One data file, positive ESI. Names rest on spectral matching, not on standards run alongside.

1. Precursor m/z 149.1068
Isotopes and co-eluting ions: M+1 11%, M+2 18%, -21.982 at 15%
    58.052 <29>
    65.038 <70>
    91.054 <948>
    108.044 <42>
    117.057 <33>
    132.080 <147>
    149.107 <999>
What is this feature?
Ion formula C9H13N2+; adduct and structure open. Observed at 3.4 min. Energy setting: 35.
Possible structures for C9H12N2 [M+H]+ (probability): benzyl(ethyl)diazene, CCN=NCc1ccccc1: 5% | 7-Methyl-1,2,3,4-tetrahydro-1,8-naphthyridine, Cc1ccc2c(n1)NCCC2: 5% | none of these: 90%
Assigned peaks: m/z 149.107 C9H13N2+ precursor | m/z 132.080 C9H10N+ (loss of NH3) | m/z 91.054 C7H7+ (loss of C2H6N2) | m/z 65.038 C5H5+ (loss of C4H8N2)

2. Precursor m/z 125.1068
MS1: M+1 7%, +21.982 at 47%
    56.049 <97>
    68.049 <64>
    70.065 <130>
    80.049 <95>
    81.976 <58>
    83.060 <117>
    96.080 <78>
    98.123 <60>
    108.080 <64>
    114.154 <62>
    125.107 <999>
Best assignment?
Ion formula C7H13N2+; adduct and structure open. Observed at 3.4 min. Energy setting: 35.
Assigned peaks: m/z 125.107 C7H13N2+ precursor | m/z 108.080 C7H10N+ (loss of NH3) | m/z 96.080 C6H10N+ (loss of CH3N) | m/z 83.060 C4H7N2+ (loss of C3H6) | m/z 80.049 C5H6N+ (loss of C2H7N) | m/z 70.065 C4H8N+ (loss of C3H5N) | m/z 68.049 C4H6N+ (loss of C3H7N) | m/z 56.049 C3H6N+ (loss of C4H7N)

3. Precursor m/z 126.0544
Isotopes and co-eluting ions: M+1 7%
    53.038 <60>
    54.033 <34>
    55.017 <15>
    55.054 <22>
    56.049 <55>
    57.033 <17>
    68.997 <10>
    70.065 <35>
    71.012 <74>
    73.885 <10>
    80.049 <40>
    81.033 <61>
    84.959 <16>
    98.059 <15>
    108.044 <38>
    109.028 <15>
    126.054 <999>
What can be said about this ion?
Ion formula C6H8NO2+; adduct and structure open. Observed at 3.4 min. Energy setting: 35.
Assigned peaks: m/z 126.054 C6H8NO2+ precursor | m/z 109.028 C6H5O2+ (loss of NH3) | m/z 108.044 C6H6NO+ (loss of H2O) | m/z 98.059 C5H8NO+ (loss of CO) | m/z 81.033 C5H5O+ (loss of CH3NO) | m/z 80.049 C5H6N+ (loss of CH2O2) | m/z 71.012 C3H3O2+ (loss of C3H5N) | m/z 70.065 C4H8N+ (loss of C2O2) | m/z 68.997 C3HO2+ (loss of C3H7N) | m/z 57.033 C3H5O+ (loss of C3H3NO) | m/z 56.049 C3H6N+ (loss of C3H2O2) | m/z 55.054 C4H7+ (loss of C2HNO2) | m/z 55.017 C3H3O+ (loss of C3H5NO) | m/z 54.033 C3H4N+ (loss of C3H4O2) | m/z 53.038 C4H5+ (loss of C2H3NO2)

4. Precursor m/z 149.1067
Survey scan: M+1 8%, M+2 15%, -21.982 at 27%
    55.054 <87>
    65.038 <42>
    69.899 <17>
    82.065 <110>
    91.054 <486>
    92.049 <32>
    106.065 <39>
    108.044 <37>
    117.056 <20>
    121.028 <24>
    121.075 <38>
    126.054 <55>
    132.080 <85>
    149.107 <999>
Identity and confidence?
Ion formula C9H13N2+; adduct and structure open. Observed at 3.4 min. Energy setting: 35.
Possible structures for C9H12N2 [M+H]+ (probability): benzyl(ethyl)diazene, CCN=NCc1ccccc1: 5% | 7-Methyl-1,2,3,4-tetrahydro-1,8-naphthyridine, Cc1ccc2c(n1)NCCC2: 5% | none of these: 90%
Assigned peaks: m/z 149.107 C9H13N2+ precursor | m/z 132.080 C9H10N+ (loss of NH3) | m/z 121.075 C7H9N2+ (loss of C2H4) | m/z 106.065 C7H8N+ (loss of C2H5N) | m/z 92.049 C6H6N+ (loss of C3H7N) | m/z 91.054 C7H7+ (loss of C2H6N2) | m/z 82.065 C5H8N+ (loss of C4H5N) | m/z 65.038 C5H5+ (loss of C4H8N2) | m/z 55.054 C4H7+ (loss of C5H6N2)

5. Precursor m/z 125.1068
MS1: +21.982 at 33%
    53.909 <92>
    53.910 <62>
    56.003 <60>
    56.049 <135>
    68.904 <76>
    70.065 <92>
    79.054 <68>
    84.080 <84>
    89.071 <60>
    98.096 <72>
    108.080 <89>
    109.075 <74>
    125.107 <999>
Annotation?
Ion formula C7H13N2+; adduct and structure open. Observed at 3.4 min. Energy setting: 35.
Assigned peaks: m/z 125.107 C7H13N2+ precursor | m/z 109.075 C6H9N2+ (loss of CH4) | m/z 108.080 C7H10N+ (loss of NH3) | m/z 98.096 C6H12N+ (loss of HCN) | m/z 84.080 C5H10N+ (loss of C2H3N) | m/z 79.054 C6H7+ (loss of CH6N2) | m/z 70.065 C4H8N+ (loss of C3H5N) | m/z 56.049 C3H6N+ (loss of C4H7N)

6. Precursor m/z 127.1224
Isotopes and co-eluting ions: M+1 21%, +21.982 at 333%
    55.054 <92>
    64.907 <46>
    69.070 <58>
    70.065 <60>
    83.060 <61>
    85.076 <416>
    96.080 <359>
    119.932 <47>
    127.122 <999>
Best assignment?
C7H15N2+; most likely C7H14N2 as [M+H]+. No structure assigned. Observed at 3.4 min. Energy setting: 35.
Possible structures for C7H14N2 [M+H]+ (probability): N,N'-Diisopropylcarbodiimide, CC(C)N=C=NC(C)C: 31% | none of these: 69%
Assigned peaks: m/z 127.122 C7H15N2+ precursor | m/z 96.080 C6H10N+ (loss of CH5N) | m/z 85.076 C4H9N2+ (loss of C3H6) | m/z 83.060 C4H7N2+ (loss of C3H8) | m/z 70.065 C4H8N+ (loss of C3H7N) | m/z 69.070 C5H9+ (loss of C2H6N2) | m/z 55.054 C4H7+ (loss of C3H8N2)

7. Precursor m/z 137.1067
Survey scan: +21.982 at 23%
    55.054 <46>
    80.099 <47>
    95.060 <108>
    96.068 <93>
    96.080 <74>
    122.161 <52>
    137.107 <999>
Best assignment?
Ion formula C8H13N2+; adduct and structure open. Observed at 3.4 min. Energy setting: 35.
Assigned peaks: m/z 137.107 C8H13N2+ precursor | m/z 96.080 C6H10N+ (loss of C2H3N) | m/z 95.060 C5H7N2+ (loss of C3H6) | m/z 55.054 C4H7+ (loss of C4H6N2)

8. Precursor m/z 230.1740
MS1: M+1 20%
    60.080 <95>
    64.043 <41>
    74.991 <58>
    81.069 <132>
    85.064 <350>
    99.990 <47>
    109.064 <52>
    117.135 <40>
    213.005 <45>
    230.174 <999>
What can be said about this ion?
Ion formula C12H24NO3+; adduct and structure open. Observed at 3.4 min. Energy setting: 35.
Assigned peaks: m/z 230.174 C12H24NO3+ precursor | m/z 109.064 C7H9O+ (loss of C5H15NO2) | m/z 85.064 C5H9O+ (loss of C7H15NO2) | m/z 81.069 C6H9+ (loss of C6H15NO3) | m/z 60.080 C3H10N+ (loss of C9H14O3)

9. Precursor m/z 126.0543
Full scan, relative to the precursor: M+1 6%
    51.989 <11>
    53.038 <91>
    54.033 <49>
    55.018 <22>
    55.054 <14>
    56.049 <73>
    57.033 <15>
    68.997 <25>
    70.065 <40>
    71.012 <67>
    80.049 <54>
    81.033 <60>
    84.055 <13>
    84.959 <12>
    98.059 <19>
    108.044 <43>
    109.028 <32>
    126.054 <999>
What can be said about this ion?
Ion formula C6H8NO2+; adduct and structure open. Observed at 3.4 min. Energy setting: 35.
Assigned peaks: m/z 126.054 C6H8NO2+ precursor | m/z 109.028 C6H5O2+ (loss of NH3) | m/z 108.044 C6H6NO+ (loss of H2O) | m/z 98.059 C5H8NO+ (loss of CO) | m/z 81.033 C5H5O+ (loss of CH3NO) | m/z 80.049 C5H6N+ (loss of CH2O2) | m/z 71.012 C3H3O2+ (loss of C3H5N) | m/z 70.065 C4H8N+ (loss of C2O2) | m/z 68.997 C3HO2+ (loss of C3H7N) | m/z 57.033 C3H5O+ (loss of C3H3NO) | m/z 56.049 C3H6N+ (loss of C3H2O2) | m/z 55.054 C4H7+ (loss of C2HNO2) | m/z 55.018 C3H3O+ (loss of C3H5NO) | m/z 54.033 C3H4N+ (loss of C3H4O2) | m/z 53.038 C4H5+ (loss of C2H3NO2)

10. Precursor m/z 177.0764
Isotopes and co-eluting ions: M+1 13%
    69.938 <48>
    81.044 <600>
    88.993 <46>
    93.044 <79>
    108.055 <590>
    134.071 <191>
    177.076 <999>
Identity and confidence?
Ion formula C8H9N4O+; adduct and structure open. Observed at 3.5 min. Energy setting: 35.
Assigned peaks: m/z 177.076 C8H9N4O+ precursor | m/z 134.071 C7H8N3+ (loss of HNCO) | m/z 108.055 C5H6N3+ (loss of C3H3NO) | m/z 93.044 C5H5N2+ (loss of C3H4N2O) | m/z 81.044 C4H5N2+ (loss of C4H4N2O)

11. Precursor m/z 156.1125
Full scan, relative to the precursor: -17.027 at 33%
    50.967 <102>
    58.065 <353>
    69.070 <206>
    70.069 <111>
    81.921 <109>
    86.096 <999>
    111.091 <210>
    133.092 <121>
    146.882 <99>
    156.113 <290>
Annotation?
C7H14N3O+; most likely C7H13N3O as [M+H]+. No structure assigned. Observed at 3.5 min. Energy setting: 35.
Possible structures for C7H13N3O [M+H]+ (probability): 2-amino-4-butan-2-yl-1,4-dihydroimidazol-5-one, CCC(C)C1N=C(N)NC1=O: 12% | none of these: 88%
Assigned peaks: m/z 156.113 C7H14N3O+ precursor | m/z 111.091 C6H11N2+ (loss of CH3NO) | m/z 86.096 C5H12N+ (loss of C2H2N2O) | m/z 69.070 C5H9+ (loss of C2H5N3O) | m/z 58.065 C3H8N+ (loss of C4H6N2O)

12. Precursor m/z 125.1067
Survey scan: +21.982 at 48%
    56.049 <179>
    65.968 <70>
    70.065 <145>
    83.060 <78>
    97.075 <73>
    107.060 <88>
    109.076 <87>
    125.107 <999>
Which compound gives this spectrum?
Ion formula C7H13N2+; adduct and structure open. Observed at 3.5 min. Energy setting: 35.
Assigned peaks: m/z 125.107 C7H13N2+ precursor | m/z 109.076 C6H9N2+ (loss of CH4) | m/z 97.075 C5H9N2+ (loss of C2H4) | m/z 83.060 C4H7N2+ (loss of C3H6) | m/z 70.065 C4H8N+ (loss of C3H5N) | m/z 56.049 C3H6N+ (loss of C4H7N)

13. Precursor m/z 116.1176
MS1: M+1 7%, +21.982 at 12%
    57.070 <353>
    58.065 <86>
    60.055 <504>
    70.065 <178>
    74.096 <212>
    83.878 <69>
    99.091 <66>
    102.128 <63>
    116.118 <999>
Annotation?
C5H14N3+; most likely C5H13N3 as [M+H]+. No structure assigned. Likely class: Organonitrogen compounds. Observed at 3.5 min. Energy setting: 35.
Possible structures for C5H13N3 [M+H]+ (probability): 2-butylguanidine, CCCCN=C(N)N: 22% | none of these: 78%
Assigned peaks: m/z 116.118 C5H14N3+ precursor | m/z 99.091 C5H11N2+ (loss of NH3) | m/z 74.096 C4H12N+ (loss of CH2N2) | m/z 70.065 C4H8N+ (loss of CH6N2) | m/z 58.065 C3H8N+ (loss of C2H6N2) | m/z 57.070 C4H9+ (loss of CH5N3)

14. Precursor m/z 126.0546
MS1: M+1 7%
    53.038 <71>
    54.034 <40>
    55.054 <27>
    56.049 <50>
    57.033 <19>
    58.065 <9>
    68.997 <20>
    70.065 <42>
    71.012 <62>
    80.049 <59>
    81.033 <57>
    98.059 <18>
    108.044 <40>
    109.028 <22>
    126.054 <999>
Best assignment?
Ion formula C6H8NO2+; adduct and structure open. Observed at 3.5 min. Energy setting: 35.
Assigned peaks: m/z 126.054 C6H8NO2+ precursor | m/z 109.028 C6H5O2+ (loss of NH3) | m/z 108.044 C6H6NO+ (loss of H2O) | m/z 98.059 C5H8NO+ (loss of CO) | m/z 81.033 C5H5O+ (loss of CH3NO) | m/z 80.049 C5H6N+ (loss of CH2O2) | m/z 71.012 C3H3O2+ (loss of C3H5N) | m/z 70.065 C4H8N+ (loss of C2O2) | m/z 68.997 C3HO2+ (loss of C3H7N) | m/z 57.033 C3H5O+ (loss of C3H3NO) | m/z 56.049 C3H6N+ (loss of C3H2O2) | m/z 55.054 C4H7+ (loss of C2HNO2) | m/z 54.034 C3H4N+ (loss of C3H4O2) | m/z 53.038 C4H5+ (loss of C2H3NO2)

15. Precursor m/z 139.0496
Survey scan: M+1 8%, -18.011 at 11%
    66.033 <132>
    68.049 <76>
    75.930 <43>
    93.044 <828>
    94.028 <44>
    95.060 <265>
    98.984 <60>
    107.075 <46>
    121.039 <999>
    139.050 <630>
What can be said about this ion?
Neutral formula C6H6N2O2 ([M+H]+); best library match Urocanic acid, SMILES O=C(O)C=Cc1cnc[nH]1. Class: Organoheterocyclic compounds / Azoles. Observed at 3.5 min. Energy setting: 35.
Assigned peaks: m/z 139.050 C6H7N2O2+ precursor | m/z 121.039 C6H5N2O+ (loss of H2O) | m/z 95.060 C5H7N2+ (loss of CO2) | m/z 93.044 C5H5N2+ (loss of CH2O2) | m/z 68.049 C4H6N+ (loss of C2HNO2) | m/z 66.033 C4H4N+ (loss of C2H3NO2)

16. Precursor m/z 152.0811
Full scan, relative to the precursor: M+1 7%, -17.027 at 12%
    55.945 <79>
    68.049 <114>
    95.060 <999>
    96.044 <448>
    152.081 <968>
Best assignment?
Ion formula C7H10N3O+; adduct and structure open. Observed at 3.5 min. Energy setting: 35.
Assigned peaks: m/z 152.081 C7H10N3O+ precursor | m/z 96.044 C5H6NO+ (loss of C2H4N2) | m/z 95.060 C5H7N2+ (loss of C2H3NO) | m/z 68.049 C4H6N+ (loss of C3H4N2O)

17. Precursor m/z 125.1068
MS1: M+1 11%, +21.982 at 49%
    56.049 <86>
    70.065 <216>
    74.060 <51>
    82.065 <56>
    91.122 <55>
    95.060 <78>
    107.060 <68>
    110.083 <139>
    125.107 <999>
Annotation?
Ion formula C7H13N2+; adduct and structure open. Observed at 3.5 min. Energy setting: 35.
Assigned peaks: m/z 125.107 C7H13N2+ precursor | m/z 95.060 C5H7N2+ (loss of C2H6) | m/z 82.065 C5H8N+ (loss of C2H5N) | m/z 70.065 C4H8N+ (loss of C3H5N) | m/z 56.049 C3H6N+ (loss of C4H7N)

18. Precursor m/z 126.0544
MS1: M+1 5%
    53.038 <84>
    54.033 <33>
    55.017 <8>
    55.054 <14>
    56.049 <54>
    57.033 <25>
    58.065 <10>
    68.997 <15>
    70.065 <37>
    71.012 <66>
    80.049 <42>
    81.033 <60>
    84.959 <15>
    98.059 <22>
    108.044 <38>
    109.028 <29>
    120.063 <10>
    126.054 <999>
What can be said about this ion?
Ion formula C6H8NO2+; adduct and structure open. Observed at 3.6 min. Energy setting: 35.
Assigned peaks: m/z 126.054 C6H8NO2+ precursor | m/z 109.028 C6H5O2+ (loss of NH3) | m/z 108.044 C6H6NO+ (loss of H2O) | m/z 98.059 C5H8NO+ (loss of CO) | m/z 81.033 C5H5O+ (loss of CH3NO) | m/z 80.049 C5H6N+ (loss of CH2O2) | m/z 71.012 C3H3O2+ (loss of C3H5N) | m/z 70.065 C4H8N+ (loss of C2O2) | m/z 68.997 C3HO2+ (loss of C3H7N) | m/z 57.033 C3H5O+ (loss of C3H3NO) | m/z 56.049 C3H6N+ (loss of C3H2O2) | m/z 55.054 C4H7+ (loss of C2HNO2) | m/z 55.017 C3H3O+ (loss of C3H5NO) | m/z 54.033 C3H4N+ (loss of C3H4O2) | m/z 53.038 C4H5+ (loss of C2H3NO2)

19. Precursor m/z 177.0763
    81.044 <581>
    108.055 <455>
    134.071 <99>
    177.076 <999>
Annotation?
Ion formula C8H9N4O+; adduct and structure open. Observed at 3.6 min. Energy setting: 35.
Assigned peaks: m/z 177.076 C8H9N4O+ precursor | m/z 134.071 C7H8N3+ (loss of HNCO) | m/z 108.055 C5H6N3+ (loss of C3H3NO) | m/z 81.044 C4H5N2+ (loss of C4H4N2O)

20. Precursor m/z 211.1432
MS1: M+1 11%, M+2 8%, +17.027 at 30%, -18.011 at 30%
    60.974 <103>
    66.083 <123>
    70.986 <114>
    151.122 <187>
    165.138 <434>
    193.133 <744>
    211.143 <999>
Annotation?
Ion formula C11H19N2O2+; adduct and structure open. Observed at 3.6 min. Energy setting: 35.
Assigned peaks: m/z 211.143 C11H19N2O2+ precursor | m/z 193.133 C11H17N2O+ (loss of H2O) | m/z 165.138 C10H17N2+ (loss of CH2O2) | m/z 151.122 C9H15N2+ (loss of C2H4O2)

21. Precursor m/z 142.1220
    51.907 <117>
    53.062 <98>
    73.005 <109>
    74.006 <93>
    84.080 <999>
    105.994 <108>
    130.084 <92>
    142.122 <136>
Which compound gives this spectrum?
C8H16NO+; most likely C8H15NO as [M+H]+. No structure assigned. Observed at 3.6 min. Energy setting: 35.
Possible structures for C8H15NO [M+H]+ (probability): Pelletierine, CC(=O)CC1CCCCN1: 32% | Hygrine, CC(=O)CC1CCCN1C: 9% | none of these: 59%
Assigned peaks: m/z 142.122 C8H16NO+ precursor | m/z 84.080 C5H10N+ (loss of C3H6O)

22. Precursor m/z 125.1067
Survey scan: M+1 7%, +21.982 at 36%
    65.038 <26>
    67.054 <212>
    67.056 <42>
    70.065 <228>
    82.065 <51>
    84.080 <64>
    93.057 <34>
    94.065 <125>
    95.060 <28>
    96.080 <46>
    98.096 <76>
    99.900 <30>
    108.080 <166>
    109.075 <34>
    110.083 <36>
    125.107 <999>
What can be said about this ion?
Ion formula C7H13N2+; adduct and structure open. Observed at 3.6 min. Energy setting: 35.
Assigned peaks: m/z 125.107 C7H13N2+ precursor | m/z 109.075 C6H9N2+ (loss of CH4) | m/z 108.080 C7H10N+ (loss of NH3) | m/z 98.096 C6H12N+ (loss of HCN) | m/z 96.080 C6H10N+ (loss of CH3N) | m/z 95.060 C5H7N2+ (loss of C2H6) | m/z 94.065 C6H8N+ (loss of CH5N) | m/z 93.057 C6H7N+• | m/z 84.080 C5H10N+ (loss of C2H3N) | m/z 82.065 C5H8N+ (loss of C2H5N) | m/z 70.065 C4H8N+ (loss of C3H5N) | m/z 67.054 C5H7+ (loss of C2H6N2) | m/z 65.038 C5H5+ (loss of C2H8N2)

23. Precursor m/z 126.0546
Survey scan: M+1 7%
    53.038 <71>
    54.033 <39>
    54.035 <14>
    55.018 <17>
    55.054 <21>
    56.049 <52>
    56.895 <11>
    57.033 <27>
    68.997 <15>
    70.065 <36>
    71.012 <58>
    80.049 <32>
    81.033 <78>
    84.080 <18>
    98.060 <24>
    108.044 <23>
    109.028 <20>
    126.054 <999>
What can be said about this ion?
Ion formula C6H8NO2+; adduct and structure open. Observed at 3.6 min. Energy setting: 35.
Assigned peaks: m/z 126.054 C6H8NO2+ precursor | m/z 109.028 C6H5O2+ (loss of NH3) | m/z 108.044 C6H6NO+ (loss of H2O) | m/z 98.060 C5H8NO+ (loss of CO) | m/z 81.033 C5H5O+ (loss of CH3NO) | m/z 80.049 C5H6N+ (loss of CH2O2) | m/z 71.012 C3H3O2+ (loss of C3H5N) | m/z 70.065 C4H8N+ (loss of C2O2) | m/z 68.997 C3HO2+ (loss of C3H7N) | m/z 57.033 C3H5O+ (loss of C3H3NO) | m/z 56.049 C3H6N+ (loss of C3H2O2) | m/z 55.054 C4H7+ (loss of C2HNO2) | m/z 55.018 C3H3O+ (loss of C3H5NO) | m/z 54.033 C3H4N+ (loss of C3H4O2) | m/z 53.038 C4H5+ (loss of C2H3NO2)

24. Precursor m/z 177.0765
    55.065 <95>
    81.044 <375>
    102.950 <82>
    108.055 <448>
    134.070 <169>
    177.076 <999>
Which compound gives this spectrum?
Ion formula C8H9N4O+; adduct and structure open. Observed at 3.6 min. Energy setting: 35.
Assigned peaks: m/z 177.076 C8H9N4O+ precursor | m/z 134.070 C7H8N3+ (loss of HNCO) | m/z 108.055 C5H6N3+ (loss of C3H3NO) | m/z 81.044 C4H5N2+ (loss of C4H4N2O)

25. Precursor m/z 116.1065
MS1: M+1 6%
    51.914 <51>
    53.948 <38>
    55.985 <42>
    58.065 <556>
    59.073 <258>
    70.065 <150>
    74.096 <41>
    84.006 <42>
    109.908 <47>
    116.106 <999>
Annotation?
Ion formula C6H14NO+; adduct and structure open. Observed at 3.6 min. Energy setting: 35.
Possible structures for C6H14NO [M]+ (probability): Acetonyltrimethylammonium, CC(=O)C[N+](C)(C)C: 36% | 2-methoxyethenyl(trimethyl)azanium, COC=C[N+](C)(C)C: 4% | trimethyl(prop-2-enoxy)azanium, C=CCO[N+](C)(C)C: 3% | none of these: 57%
Assigned peaks: m/z 116.106 C6H14NO+ precursor | m/z 74.096 C4H12N+ (loss of C2H2O) | m/z 70.065 C4H8N+ (loss of C2H6O) | m/z 58.065 C3H8N+ (loss of C3H6O)

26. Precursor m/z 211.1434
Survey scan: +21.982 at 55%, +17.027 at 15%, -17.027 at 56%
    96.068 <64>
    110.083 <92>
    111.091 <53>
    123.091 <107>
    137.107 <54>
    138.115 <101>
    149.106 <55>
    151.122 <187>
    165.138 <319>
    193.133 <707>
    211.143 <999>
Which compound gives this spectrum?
C11H19N2O2+; most likely C11H18N2O2 as [M+H]+. No structure assigned. Observed at 3.6 min. Energy setting: 35.
Assigned peaks: m/z 211.143 C11H19N2O2+ precursor | m/z 193.133 C11H17N2O+ (loss of H2O) | m/z 165.138 C10H17N2+ (loss of CH2O2) | m/z 151.122 C9H15N2+ (loss of C2H4O2) | m/z 149.106 C9H13N2+ (loss of C2H6O2) | m/z 137.107 C8H13N2+ (loss of C3H6O2) | m/z 123.091 C7H11N2+ (loss of C4H8O2) | m/z 111.091 C6H11N2+ (loss of C5H8O2)

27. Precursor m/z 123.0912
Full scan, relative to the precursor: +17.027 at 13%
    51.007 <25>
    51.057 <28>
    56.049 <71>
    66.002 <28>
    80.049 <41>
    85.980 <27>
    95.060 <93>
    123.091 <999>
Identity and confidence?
C7H11N2+; most likely C7H10N2 as [M+H]+. No structure assigned. Observed at 3.6 min. Energy setting: 35.
Possible structures for C7H10N2 [M+H]+ (probability): 2-ethyl-5-methylpyrazine, CCc1cnc(C)cn1: 43% | 1-ethyl-1,4-diazepine, CCN1C=CC=NC=C1: 6% | 1-ethyl-6-methylidenepyrimidine, C=C1C=CN=CN1CC: 3% | none of these: 48%
Assigned peaks: m/z 123.091 C7H11N2+ precursor | m/z 95.060 C5H7N2+ (loss of C2H4) | m/z 80.049 C5H6N+ (loss of C2H5N) | m/z 56.049 C3H6N+ (loss of C4H5N)

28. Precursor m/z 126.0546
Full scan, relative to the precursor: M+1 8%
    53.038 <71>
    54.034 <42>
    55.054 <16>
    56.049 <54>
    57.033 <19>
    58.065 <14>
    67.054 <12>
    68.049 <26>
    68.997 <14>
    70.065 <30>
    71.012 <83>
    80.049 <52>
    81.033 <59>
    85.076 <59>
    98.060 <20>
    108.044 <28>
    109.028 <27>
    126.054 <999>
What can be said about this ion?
C6H8NO2+; most likely C6H7NO2 as [M+H]+. No structure assigned. Observed at 3.6 min. Energy setting: 35.
Possible structures for C6H7NO2 [M+H]+ (probability): 2-methyl-4H-1,4-oxazepin-5-one, CC1=CNC(=O)C=CO1: 6% | Cc1occc(=O)c1N (in silico): 4% | Cc1c(N)occc1=O (in silico): 3% | none of these: 87%
Assigned peaks: m/z 126.054 C6H8NO2+ precursor | m/z 109.028 C6H5O2+ (loss of NH3) | m/z 108.044 C6H6NO+ (loss of H2O) | m/z 98.060 C5H8NO+ (loss of CO) | m/z 81.033 C5H5O+ (loss of CH3NO) | m/z 80.049 C5H6N+ (loss of CH2O2) | m/z 71.012 C3H3O2+ (loss of C3H5N) | m/z 70.065 C4H8N+ (loss of C2O2) | m/z 68.997 C3HO2+ (loss of C3H7N) | m/z 68.049 C4H6N+ (loss of C2H2O2) | m/z 67.054 C5H7+ (loss of CHNO2) | m/z 57.033 C3H5O+ (loss of C3H3NO) | m/z 56.049 C3H6N+ (loss of C3H2O2) | m/z 55.054 C4H7+ (loss of C2HNO2) | m/z 54.034 C3H4N+ (loss of C3H4O2) | m/z 53.038 C4H5+ (loss of C2H3NO2)

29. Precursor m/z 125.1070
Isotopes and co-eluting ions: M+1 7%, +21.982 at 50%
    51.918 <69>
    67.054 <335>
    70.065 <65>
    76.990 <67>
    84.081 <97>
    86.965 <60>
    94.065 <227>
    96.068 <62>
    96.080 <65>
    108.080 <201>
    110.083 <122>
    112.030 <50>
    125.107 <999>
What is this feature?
Ion formula C7H13N2+; adduct and structure open. Observed at 3.6 min. Energy setting: 35.
Assigned peaks: m/z 125.107 C7H13N2+ precursor | m/z 108.080 C7H10N+ (loss of NH3) | m/z 96.080 C6H10N+ (loss of CH3N) | m/z 94.065 C6H8N+ (loss of CH5N) | m/z 84.081 C5H10N+ (loss of C2H3N) | m/z 70.065 C4H8N+ (loss of C3H5N) | m/z 67.054 C5H7+ (loss of C2H6N2)

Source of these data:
Source: Homo sapiens
Mass spectrometer: Obitrap ID-X Tribrid
This injection: method: HILIC, positive ESI, metabolomics; decomposition stage: Skeletonised; material: tibial bone; clinical group: deceased body donor; time: 219 days post-mortem
Dataset: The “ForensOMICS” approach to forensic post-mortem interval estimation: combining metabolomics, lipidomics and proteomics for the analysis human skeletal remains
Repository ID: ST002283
